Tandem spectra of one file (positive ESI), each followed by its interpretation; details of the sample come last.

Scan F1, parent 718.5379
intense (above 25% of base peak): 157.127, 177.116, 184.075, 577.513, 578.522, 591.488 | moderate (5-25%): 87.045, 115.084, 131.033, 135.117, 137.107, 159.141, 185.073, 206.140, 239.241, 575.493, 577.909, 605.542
Fragment formulas: 578.522 C33H73NO4P+, 184.075 C12H10NO+, 135.117 C10H15+, 87.045 C4H7O2+. Ion formula C39H77NO8P+; adduct and structure open. Class: Glycerophospholipids. Estimated probability 0.90. Retention 10.4 min.

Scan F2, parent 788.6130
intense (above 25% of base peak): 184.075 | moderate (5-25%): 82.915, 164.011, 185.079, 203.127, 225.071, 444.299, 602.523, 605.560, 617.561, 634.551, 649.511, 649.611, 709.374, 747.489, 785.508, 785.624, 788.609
Fragments are those of a phosphatidylcholine. Mass fits PC 36:1, C44H86NO8P, as [M+H]+. Retention 11.1 min.

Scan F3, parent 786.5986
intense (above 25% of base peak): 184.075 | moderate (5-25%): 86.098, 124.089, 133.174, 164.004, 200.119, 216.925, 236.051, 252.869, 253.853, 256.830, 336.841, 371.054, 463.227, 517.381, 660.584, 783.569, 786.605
PC 36:2, C44H84NO8P, [M+H]+; phosphatidylcholine by its class-specific fragments. Only the total of carbons and double bonds is known. Retention 13.1 min.

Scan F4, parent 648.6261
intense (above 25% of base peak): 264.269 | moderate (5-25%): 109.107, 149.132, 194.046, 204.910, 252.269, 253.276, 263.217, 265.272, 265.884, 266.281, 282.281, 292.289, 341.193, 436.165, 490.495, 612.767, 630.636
Lipid: Cer 18:1;O2/24:1 (C42H81NO3, [M+H]+). Retention 12.9 min.

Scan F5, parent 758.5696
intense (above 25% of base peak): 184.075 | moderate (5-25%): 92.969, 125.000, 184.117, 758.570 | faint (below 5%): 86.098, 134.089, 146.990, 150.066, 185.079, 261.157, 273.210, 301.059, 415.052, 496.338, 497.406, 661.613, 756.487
[M+H]+ of PC 34:2, C42H80NO8P (rule-based lipid annotation). Retention 11.8 min.

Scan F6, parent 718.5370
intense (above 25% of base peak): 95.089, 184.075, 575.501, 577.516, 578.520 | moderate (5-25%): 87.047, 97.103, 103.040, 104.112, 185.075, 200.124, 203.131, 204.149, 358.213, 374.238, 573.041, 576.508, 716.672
Assigned ions: 577.516 C37H69O4+, 576.508 C33H71NO4P+, 575.501 C37H67O4+. Ion formula C39H77NO8P+; adduct and structure open. Class: Glycerophospholipids. Estimated probability 1.00. Retention 10.1 min.

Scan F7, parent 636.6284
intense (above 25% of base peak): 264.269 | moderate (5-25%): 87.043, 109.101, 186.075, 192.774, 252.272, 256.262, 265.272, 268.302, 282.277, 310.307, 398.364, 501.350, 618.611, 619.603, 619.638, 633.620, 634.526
Fragments: 282.277 C18H36NO+, 264.269 C18H34N+, 256.262 C16H34NO+, 87.043 C4H7O2+. Level 3: Cer 18:1;O2/23:0 | C41H81NO3 | [M+H]+. Double-bond positions are not determined. Retention 10.7 min.

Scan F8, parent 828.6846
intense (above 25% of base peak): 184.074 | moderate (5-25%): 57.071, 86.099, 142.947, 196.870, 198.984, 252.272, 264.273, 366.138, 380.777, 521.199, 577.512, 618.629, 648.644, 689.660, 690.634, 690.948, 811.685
Assigned ions: 689.660 C42H90O4P+, 648.644 C46H82N+, 184.074 C5H15NO4P+, 57.071 C4H9+. [M+H]+ of PC O-40:2, C48H94NO7P (rule-based lipid annotation). Retention 7.2 min.

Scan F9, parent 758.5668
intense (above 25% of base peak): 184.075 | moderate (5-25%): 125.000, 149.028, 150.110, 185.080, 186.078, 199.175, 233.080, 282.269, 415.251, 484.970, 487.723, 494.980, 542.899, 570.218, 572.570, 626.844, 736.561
phosphatidylcholine; PC 34:2; C42H80NO8P; [M+H]+. Retention 6.9 min.

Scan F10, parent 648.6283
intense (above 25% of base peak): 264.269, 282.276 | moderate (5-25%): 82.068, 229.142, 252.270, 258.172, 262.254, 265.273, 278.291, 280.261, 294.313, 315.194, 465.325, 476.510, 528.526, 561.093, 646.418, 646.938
ceramide; Cer 18:1;O2/24:1; C42H81NO3; [M+H]+. Retention 10.2 min.

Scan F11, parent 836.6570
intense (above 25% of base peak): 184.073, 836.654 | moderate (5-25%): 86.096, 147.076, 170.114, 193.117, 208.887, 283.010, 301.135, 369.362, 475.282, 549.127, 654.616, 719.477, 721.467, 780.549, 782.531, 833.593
Fragment formulas: 184.073 C5H15NO4P+, 86.096 C5H12N+. The ion is best explained as C49H91NO7P+. Retention 10.6 min.

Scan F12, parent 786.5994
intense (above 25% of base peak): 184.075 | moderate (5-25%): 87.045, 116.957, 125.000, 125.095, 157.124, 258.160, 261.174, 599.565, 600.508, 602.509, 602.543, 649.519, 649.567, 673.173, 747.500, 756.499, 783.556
Lipid: PC 36:2 (C44H84NO8P, [M+H]+). Only the total of carbons and double bonds is known. Retention 11.6 min.

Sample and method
Acquired on: maXis
Run type: blank
Project: CF Strains ASM Media
